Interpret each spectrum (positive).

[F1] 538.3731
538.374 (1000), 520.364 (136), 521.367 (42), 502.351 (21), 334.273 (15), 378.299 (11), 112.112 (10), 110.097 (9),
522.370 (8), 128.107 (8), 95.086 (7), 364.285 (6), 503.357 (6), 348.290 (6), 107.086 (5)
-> Best ion formula, uncertain: C30H52NO7+. RT 7.0 min.
Annotated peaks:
  m/z 95.086 C7H11+
  m/z 110.097 C7H12N+
  m/z 112.112 C7H14N+
  m/z 128.107 C7H14NO+
  m/z 334.273 C21H36NO2+
  m/z 348.290 C22H38NO2+ loss of C8H14O5
  m/z 364.285 C22H38NO3+ loss of C8H14O4
  m/z 378.299 C23H40NO3+ loss of C7H12O4
  m/z 502.351 C30H48NO5+ loss of 2 H2O
  m/z 520.364 C30H50NO6+ loss of H2O
  m/z 538.374 C30H52NO7+ precursor

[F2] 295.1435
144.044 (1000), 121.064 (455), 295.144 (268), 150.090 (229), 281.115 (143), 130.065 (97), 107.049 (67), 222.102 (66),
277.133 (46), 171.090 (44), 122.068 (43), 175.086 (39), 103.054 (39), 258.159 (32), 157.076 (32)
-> Likely formula C18H18N2O2 ([M+H]+, ion C18H19N2O2+). Class: Indoles and derivatives. RT 5.3 min.
Annotated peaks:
  m/z 107.049 C7H7O+ loss of C11H12N2O
  m/z 121.064 C8H9O+ loss of C10H10N2O
  m/z 130.065 C9H8N+ loss of C9H11NO2
  m/z 144.044 C9H6NO+ loss of C9H13NO
  m/z 150.090 C9H12NO+ loss of C9H7NO
  m/z 171.090 C11H11N2+ loss of C7H8O2
  m/z 277.133 C18H17N2O+ loss of H2O
  m/z 295.144 C18H19N2O2+ precursor

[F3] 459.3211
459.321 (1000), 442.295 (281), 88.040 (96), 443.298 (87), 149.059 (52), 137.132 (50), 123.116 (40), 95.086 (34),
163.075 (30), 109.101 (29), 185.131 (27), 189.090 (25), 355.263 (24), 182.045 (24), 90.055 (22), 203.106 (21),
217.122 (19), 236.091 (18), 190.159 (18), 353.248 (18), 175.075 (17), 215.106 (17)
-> Ion formula C27H43N2O4+; adduct and structure open. RT 7.0 min.
Annotated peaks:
  m/z 88.040 C3H6NO2+
  m/z 90.055 C3H8NO2+
  m/z 95.086 C7H11+
  m/z 109.101 C8H13+
  m/z 149.059 C9H9O2+
  m/z 163.075 C10H11O2+
  m/z 175.075 C11H11O2+
  m/z 182.045 C8H8NO4+
  m/z 185.131 C14H17+
  m/z 189.090 C12H13O2+
  m/z 190.159 C13H20N+
  m/z 203.106 C13H15O2+
  m/z 215.106 C14H15O2+
  m/z 217.122 C14H17O2+
  m/z 236.091 C12H14NO4+
  m/z 353.248 C24H33O2+ loss of C3H10N2O2
  m/z 355.263 C24H35O2+ loss of C3H8N2O2
  m/z 442.295 C27H40NO4+ loss of NH3
  m/z 459.321 C27H43N2O4+ precursor

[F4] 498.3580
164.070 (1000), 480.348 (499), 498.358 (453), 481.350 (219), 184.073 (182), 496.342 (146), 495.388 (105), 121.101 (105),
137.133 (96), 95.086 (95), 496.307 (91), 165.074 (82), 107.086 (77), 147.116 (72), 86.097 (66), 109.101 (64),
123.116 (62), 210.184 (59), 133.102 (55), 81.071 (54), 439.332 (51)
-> Level 4: C31H48NO4+. RT 9.1 min.
Annotated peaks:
  m/z 81.071 C6H9+
  m/z 86.097 C5H12N+
  m/z 95.086 C7H11+
  m/z 107.086 C8H11+
  m/z 109.101 C8H13+
  m/z 147.116 C11H15+
  m/z 164.070 C9H10NO2+
  m/z 210.184 C13H24NO+
  m/z 480.348 C31H46NO3+ loss of H2O
  m/z 498.358 C31H48NO4+ precursor

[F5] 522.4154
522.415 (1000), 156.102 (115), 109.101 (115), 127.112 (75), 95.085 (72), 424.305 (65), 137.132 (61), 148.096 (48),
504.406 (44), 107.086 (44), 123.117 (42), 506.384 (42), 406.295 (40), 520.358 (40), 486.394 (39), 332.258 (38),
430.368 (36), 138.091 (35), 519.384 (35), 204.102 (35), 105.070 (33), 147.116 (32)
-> Likely formula C31H55NO5 ([M+H]+, ion C31H56NO5+). RT 9.0 min.
Annotated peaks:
  m/z 95.085 C7H11+
  m/z 105.070 C8H9+
  m/z 107.086 C8H11+
  m/z 109.101 C8H13+
  m/z 127.112 C8H15O+
  m/z 138.091 C8H12NO+
  m/z 147.116 C11H15+
  m/z 148.096 C6H14NO3+
  m/z 156.102 C8H14NO2+
  m/z 204.102 C12H14NO2+
  m/z 332.258 C21H34NO2+ loss of C10H22O3
  m/z 406.295 C24H40NO4+ loss of C7H16O
  m/z 424.305 C24H42NO5+ loss of C7H14
  m/z 430.368 C28H48NO2+ loss of C3H8O3
  m/z 486.394 C31H52NO3+ loss of 2 H2O
  m/z 504.406 C31H54NO4+ loss of H2O
  m/z 506.384 C30H52NO5+ loss of CH4
  m/z 522.415 C31H56NO5+ precursor

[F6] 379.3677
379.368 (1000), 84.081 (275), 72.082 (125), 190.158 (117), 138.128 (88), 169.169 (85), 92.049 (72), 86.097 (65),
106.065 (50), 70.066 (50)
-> Ion formula C24H47N2O+; adduct and structure open. RT 7.2 min.
Annotated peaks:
  m/z 70.066 C4H8N+
  m/z 72.082 C4H10N+
  m/z 84.081 C5H10N+
  m/z 86.097 C5H12N+
  m/z 92.049 C6H6N+
  m/z 106.065 C7H8N+
  m/z 138.128 C9H16N+
  m/z 169.169 C10H21N2+
  m/z 190.158 C13H20N+ loss of C11H27NO
  m/z 379.368 C24H47N2O+ precursor

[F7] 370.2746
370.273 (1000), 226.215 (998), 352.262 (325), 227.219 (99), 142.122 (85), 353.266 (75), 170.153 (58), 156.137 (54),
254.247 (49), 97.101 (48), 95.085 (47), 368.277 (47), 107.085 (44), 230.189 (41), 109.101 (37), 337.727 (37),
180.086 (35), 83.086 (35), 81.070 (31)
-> The ion is best explained as C24H36NO2+. RT 8.4 min.
Annotated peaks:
  m/z 95.085 C7H11+
  m/z 97.101 C7H13+
  m/z 107.085 C8H11+
  m/z 142.122 C8H16NO+
  m/z 156.137 C9H18NO+
  m/z 170.153 C10H20NO+
  m/z 226.215 C14H28NO+ loss of C10H8O
  m/z 230.189 C16H24N+ loss of C8H12O2
  m/z 254.247 C16H32NO+ loss of C8H4O
  m/z 352.262 C24H34NO+ loss of H2O
  m/z 370.273 C24H36NO2+ precursor

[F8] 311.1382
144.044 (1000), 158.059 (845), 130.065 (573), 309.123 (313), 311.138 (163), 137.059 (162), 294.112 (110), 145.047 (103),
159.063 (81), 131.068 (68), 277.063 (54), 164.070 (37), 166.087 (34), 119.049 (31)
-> Likely formula C18H18N2O3 ([M+H]+, ion C18H19N2O3+). RT 5.3 min.
Annotated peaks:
  m/z 130.065 C9H8N+ loss of C9H11NO3
  m/z 137.059 C8H9O2+ loss of C10H10N2O
  m/z 144.044 C9H6NO+ loss of C9H13NO2
  m/z 158.059 C10H8NO+ loss of C8H11NO2
  m/z 294.112 C18H16NO3+ loss of NH3
  m/z 311.138 C18H19N2O3+ precursor
Ranked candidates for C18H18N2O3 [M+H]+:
  O=C(CNCCc1ccc(O)c(O)c1)c1c[nH]c2ccccc12 (in silico): 0.05
  N-[2-(3,4-dihydroxyphenyl)ethyl]-2-(1H-indol-3-yl)acetamide, O=C(Cc1c[nH]c2ccccc12)NCCc1ccc(O)c(O)c1 (in silico): 0.05
  none of these: 0.90

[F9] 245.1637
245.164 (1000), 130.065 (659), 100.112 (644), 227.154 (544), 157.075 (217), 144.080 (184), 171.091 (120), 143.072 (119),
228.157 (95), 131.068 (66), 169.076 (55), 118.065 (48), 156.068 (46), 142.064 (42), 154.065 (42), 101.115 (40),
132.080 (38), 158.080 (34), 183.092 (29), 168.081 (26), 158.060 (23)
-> Likely formula C15H20N2O ([M+H]+, ion C15H21N2O+). RT 5.9 min.
Annotated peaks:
  m/z 100.112 C6H14N+ loss of C9H7NO
  m/z 118.065 C8H8N+ loss of C7H13NO
  m/z 130.065 C9H8N+ loss of C6H13NO
  m/z 132.080 C9H10N+ loss of C6H11NO
  m/z 142.064 C10H8N+ loss of C5H13NO
  m/z 144.080 C10H10N+ loss of C5H11NO
  m/z 157.075 C10H9N2+ loss of C5H12O
  m/z 171.091 C11H11N2+ loss of C4H10O
  m/z 183.092 C12H11N2+ loss of C3H10O
  m/z 227.154 C15H19N2+ loss of H2O
  m/z 245.164 C15H21N2O+ precursor
Ranked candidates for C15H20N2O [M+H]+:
  1-(1H-indol-3-yl)-2-(3-methylbutylamino)ethanone, CC(C)CCNCC(=O)c1c[nH]c2ccccc12: 0.50
  1-(1H-indol-3-yl)-2-(pentylamino)ethanone, CCCCCNCC(=O)c1c[nH]c2ccccc12: 0.19
  none of these: 0.31

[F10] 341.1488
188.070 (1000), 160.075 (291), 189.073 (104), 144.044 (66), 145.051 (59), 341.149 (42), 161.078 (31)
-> Likely formula C19H20N2O4 ([M+H]+, ion C19H21N2O4+). RT 5.8 min.
Annotated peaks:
  m/z 144.044 C9H6NO+ loss of C10H15NO3
  m/z 160.075 C10H10NO+ loss of C9H11NO3
  m/z 188.070 C11H10NO2+ loss of C8H11NO2
  m/z 341.149 C19H21N2O4+ precursor

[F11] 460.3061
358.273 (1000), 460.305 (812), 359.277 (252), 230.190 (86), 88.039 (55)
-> Ion C27H42NO5+; neutral C27H41NO5, RDBE 8; structure open. RT 7.7 min.
Annotated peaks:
  m/z 88.039 C3H6NO2+
  m/z 230.190 C16H24N+
  m/z 358.273 C23H36NO2+ loss of C4H6O3
  m/z 460.305 C27H42NO5+ precursor

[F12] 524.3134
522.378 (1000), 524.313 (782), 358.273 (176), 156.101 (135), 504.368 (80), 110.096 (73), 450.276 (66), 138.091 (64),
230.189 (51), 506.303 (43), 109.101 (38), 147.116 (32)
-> No confident match or formula. RT 7.6 min.

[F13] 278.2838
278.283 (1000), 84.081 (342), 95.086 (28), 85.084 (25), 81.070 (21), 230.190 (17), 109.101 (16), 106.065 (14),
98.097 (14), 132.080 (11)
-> Ion formula C19H36N+; adduct and structure open. RT 8.3 min.
Annotated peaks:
  m/z 81.070 C6H9+ loss of C13H27N
  m/z 84.081 C5H10N+ loss of C14H26
  m/z 95.086 C7H11+ loss of C12H25N
  m/z 109.101 C8H13+ loss of C11H23N
  m/z 278.283 C19H36N+ precursor
Ranked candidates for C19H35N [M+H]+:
  Perhexiline, C1CCC(C(CC2CCCCN2)C2CCCCC2)CC1: 0.17
  C=CCCCCCCCC1CCC2CCCCC(C)N12: 0.08
  277D 2,5-Pyrrolidine trans, C=CCCCCCCCC1CCC(CCCCC=C)N1: 0.05
  none of these: 0.70

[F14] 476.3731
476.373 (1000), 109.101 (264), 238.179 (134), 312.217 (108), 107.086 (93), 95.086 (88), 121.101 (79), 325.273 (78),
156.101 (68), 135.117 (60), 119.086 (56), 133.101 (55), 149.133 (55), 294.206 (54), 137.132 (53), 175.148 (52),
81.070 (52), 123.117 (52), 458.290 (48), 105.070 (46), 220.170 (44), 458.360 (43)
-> Ion formula C29H50NO4+; adduct and structure open. RT 9.2 min.
Annotated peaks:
  m/z 81.070 C6H9+
  m/z 95.086 C7H11+
  m/z 105.070 C8H9+
  m/z 107.086 C8H11+
  m/z 109.101 C8H13+
  m/z 119.086 C9H11+
  m/z 149.133 C11H17+
  m/z 156.101 C8H14NO2+
  m/z 175.148 C13H19+
  m/z 220.170 C14H22NO+
  m/z 238.179 C14H24NO2+
  m/z 294.206 C17H28NO3+ loss of C12H22O
  m/z 312.217 C17H30NO4+ loss of C12H20
  m/z 325.273 C20H37O3+ loss of C9H13NO
  m/z 458.360 C29H48NO3+ loss of H2O
  m/z 476.373 C29H50NO4+ precursor

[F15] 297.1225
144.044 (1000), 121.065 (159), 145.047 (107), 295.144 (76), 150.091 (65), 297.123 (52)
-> Best ion formula, uncertain: C17H17N2O3+. RT 5.6 min.
Annotated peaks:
  m/z 121.065 C8H9O+ loss of C9H8N2O2
  m/z 144.044 C9H6NO+ loss of C8H11NO2
  m/z 150.091 C9H12NO+ loss of C8H5NO2
  m/z 297.123 C17H17N2O3+ precursor

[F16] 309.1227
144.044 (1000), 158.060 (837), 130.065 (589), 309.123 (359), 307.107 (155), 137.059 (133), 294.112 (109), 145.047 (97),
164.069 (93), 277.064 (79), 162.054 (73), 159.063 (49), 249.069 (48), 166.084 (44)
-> Likely formula C18H16N2O3 ([M+H]+, ion C18H17N2O3+). RT 5.3 min.
Annotated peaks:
  m/z 130.065 C9H8N+ loss of C9H9NO3
  m/z 137.059 C8H9O2+ loss of C10H8N2O
  m/z 144.044 C9H6NO+ loss of C9H11NO2
  m/z 158.060 C10H8NO+ loss of C8H9NO2
  m/z 162.054 C9H8NO2+ loss of C9H9NO
  m/z 309.123 C18H17N2O3+ precursor

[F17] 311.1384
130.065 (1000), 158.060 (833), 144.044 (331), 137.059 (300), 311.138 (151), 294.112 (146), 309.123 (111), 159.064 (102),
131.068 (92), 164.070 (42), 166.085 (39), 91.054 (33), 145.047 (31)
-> Likely formula C18H18N2O3 ([M+H]+, ion C18H19N2O3+). RT 5.7 min.
Annotated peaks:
  m/z 130.065 C9H8N+ loss of C9H11NO3
  m/z 137.059 C8H9O2+ loss of C10H10N2O
  m/z 144.044 C9H6NO+ loss of C9H13NO2
  m/z 158.060 C10H8NO+ loss of C8H11NO2
  m/z 164.070 C9H10NO2+ loss of C9H9NO
  m/z 294.112 C18H16NO3+ loss of NH3
  m/z 311.138 C18H19N2O3+ precursor
Ranked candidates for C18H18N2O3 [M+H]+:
  O=C(CNCCc1ccc(O)c(O)c1)c1c[nH]c2ccccc12 (in silico): 0.05
  N-[2-(3,4-dihydroxyphenyl)ethyl]-2-(1H-indol-3-yl)acetamide, O=C(Cc1c[nH]c2ccccc12)NCCc1ccc(O)c(O)c1 (in silico): 0.05
  none of these: 0.90

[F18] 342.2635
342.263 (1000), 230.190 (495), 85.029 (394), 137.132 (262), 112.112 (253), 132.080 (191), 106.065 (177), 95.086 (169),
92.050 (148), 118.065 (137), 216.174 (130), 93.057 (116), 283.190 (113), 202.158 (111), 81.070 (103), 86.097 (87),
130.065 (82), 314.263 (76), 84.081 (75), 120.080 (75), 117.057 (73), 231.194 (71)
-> Ion formula C19H36NO4+; adduct and structure open. Class: Fatty Acyls. RT 7.8 min.
Annotated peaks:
  m/z 81.070 C6H9+
  m/z 84.081 C5H10N+
  m/z 85.029 C4H5O2+
  m/z 86.097 C5H12N+
  m/z 92.050 C6H6N+
  m/z 95.086 C7H11+
  m/z 106.065 C7H8N+
  m/z 112.112 C7H14N+
  m/z 118.065 C8H8N+
  m/z 120.080 C8H10N+
  m/z 130.065 C9H8N+
  m/z 132.080 C9H10N+
  m/z 230.190 C16H24N+ loss of C3H12O4
  m/z 283.190 C16H27O4+ loss of C3H9N
  m/z 342.263 C19H36NO4+ precursor

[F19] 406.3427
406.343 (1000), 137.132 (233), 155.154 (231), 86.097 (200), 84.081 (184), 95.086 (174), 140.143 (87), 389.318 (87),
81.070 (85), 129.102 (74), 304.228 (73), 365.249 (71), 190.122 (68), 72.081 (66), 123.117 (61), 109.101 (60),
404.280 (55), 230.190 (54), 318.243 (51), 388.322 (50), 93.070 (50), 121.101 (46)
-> Likely formula C24H43N3O2 ([M+H]+, ion C24H44N3O2+). RT 8.6 min.
Annotated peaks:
  m/z 72.081 C4H10N+
  m/z 81.070 C6H9+
  m/z 84.081 C5H10N+
  m/z 86.097 C5H12N+
  m/z 93.070 C7H9+
  m/z 95.086 C7H11+
  m/z 109.101 C8H13+
  m/z 129.102 C6H13N2O+
  m/z 140.143 C9H18N+
  m/z 155.154 C9H19N2+
  m/z 190.122 C12H16NO+
  m/z 230.190 C16H24N+ loss of C8H20N2O2
  m/z 304.228 C19H30NO2+ loss of C5H14N2
  m/z 318.243 C20H32NO2+ loss of C4H12N2
  m/z 389.318 C24H41N2O2+ loss of NH3
  m/z 406.343 C24H44N3O2+ precursor

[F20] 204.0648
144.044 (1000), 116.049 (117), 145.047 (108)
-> Ion formula C11H10NO3+; adduct and structure open. RT 6.3 min.
Annotated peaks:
  m/z 116.049 C8H6N+ loss of C3H4O3
  m/z 144.044 C9H6NO+ loss of C2H4O2

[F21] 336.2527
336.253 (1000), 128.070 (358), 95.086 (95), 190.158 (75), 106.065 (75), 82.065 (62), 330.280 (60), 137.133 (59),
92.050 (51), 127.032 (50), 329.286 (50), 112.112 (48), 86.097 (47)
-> Ion formula C20H34NO3+; adduct and structure open. RT 7.0 min.
Annotated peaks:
  m/z 82.065 C5H8N+
  m/z 86.097 C5H12N+
  m/z 92.050 C6H6N+
  m/z 95.086 C7H11+
  m/z 106.065 C7H8N+
  m/z 112.112 C7H14N+
  m/z 128.070 C6H10NO2+
  m/z 190.158 C13H20N+ loss of C7H14O3
  m/z 336.253 C20H34NO3+ precursor

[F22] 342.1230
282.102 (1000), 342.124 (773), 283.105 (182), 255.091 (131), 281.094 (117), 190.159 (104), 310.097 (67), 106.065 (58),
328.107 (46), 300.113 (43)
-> Likely formula C21H15N3O2 ([M+H]+, ion C21H16N3O2+). RT 6.9 min.
Annotated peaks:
  m/z 106.065 C7H8N+
  m/z 255.091 C18H11N2+ loss of C3H5NO2
  m/z 282.102 C19H12N3+ loss of C2H4O2
  m/z 300.113 C19H14N3O+ loss of C2H2O
  m/z 310.097 C20H12N3O+ loss of CH4O
  m/z 328.107 C20H14N3O2+ loss of CH2
  m/z 342.124 C21H16N3O2+ precursor
Ranked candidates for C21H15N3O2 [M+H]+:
  COC(=O)c1cc2c([nH]c3ccccc32)c(-c2c[nH]c3ccccc23)n1: 0.45
  COC(=O)c1cc2c([nH]c3ccccc32)c(-c2cc3ccccc3[nH]2)n1: 0.17
  none of these: 0.38

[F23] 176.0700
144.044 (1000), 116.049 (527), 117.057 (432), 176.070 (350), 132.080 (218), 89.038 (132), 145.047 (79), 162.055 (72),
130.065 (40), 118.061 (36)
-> Likely formula C10H9NO2 ([M+H]+, ion C10H10NO2+). Class: Indoles and derivatives. RT 6.6 min.
Annotated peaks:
  m/z 89.038 C7H5+ loss of C3H5NO2
  m/z 116.049 C8H6N+ loss of C2H4O2
  m/z 132.080 C9H10N+ loss of CO2
  m/z 144.044 C9H6NO+ loss of CH4O
  m/z 162.055 C9H8NO2+ loss of CH2
  m/z 176.070 C10H10NO2+ precursor

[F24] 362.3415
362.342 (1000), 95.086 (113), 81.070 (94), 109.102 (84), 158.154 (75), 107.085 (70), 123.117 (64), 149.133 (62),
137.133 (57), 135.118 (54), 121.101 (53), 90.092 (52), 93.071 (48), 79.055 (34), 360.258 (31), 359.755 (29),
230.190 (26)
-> Likely formula C24H43NO ([M+H]+, ion C24H44NO+). Class: Prenol lipids. RT 8.7 min.
Annotated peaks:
  m/z 79.055 C6H7+
  m/z 81.070 C6H9+
  m/z 90.092 C4H12NO+
  m/z 95.086 C7H11+
  m/z 107.085 C8H11+
  m/z 109.102 C8H13+
  m/z 149.133 C11H17+
  m/z 158.154 C9H20NO+
  m/z 362.342 C24H44NO+ precursor

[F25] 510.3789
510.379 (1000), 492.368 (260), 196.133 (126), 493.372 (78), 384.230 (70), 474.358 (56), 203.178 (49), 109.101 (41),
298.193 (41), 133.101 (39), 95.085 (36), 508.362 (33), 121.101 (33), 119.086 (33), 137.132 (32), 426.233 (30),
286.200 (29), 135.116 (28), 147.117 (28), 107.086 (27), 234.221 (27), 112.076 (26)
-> Ion formula C29H52NO6+; adduct and structure open. RT 8.8 min.
Annotated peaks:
  m/z 95.085 C7H11+
  m/z 107.086 C8H11+
  m/z 109.101 C8H13+
  m/z 112.076 C6H10NO+
  m/z 119.086 C9H11+
  m/z 147.117 C11H15+
  m/z 196.133 C11H18NO2+
  m/z 203.178 C15H23+
  m/z 234.221 C16H28N+
  m/z 286.200 C15H28NO4+
  m/z 474.358 C29H48NO4+ loss of 2 H2O
  m/z 492.368 C29H50NO5+ loss of H2O
  m/z 510.379 C29H52NO6+ precursor

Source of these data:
Source: Tethya (sponge)
Run details: extract: dichloromethane-methanol (1:1); setting: Solomon Islands; method: C18 reversed phase, positive ESI, Bruker ImpactII Qq-TOF; material: frozen sponge tissue
Data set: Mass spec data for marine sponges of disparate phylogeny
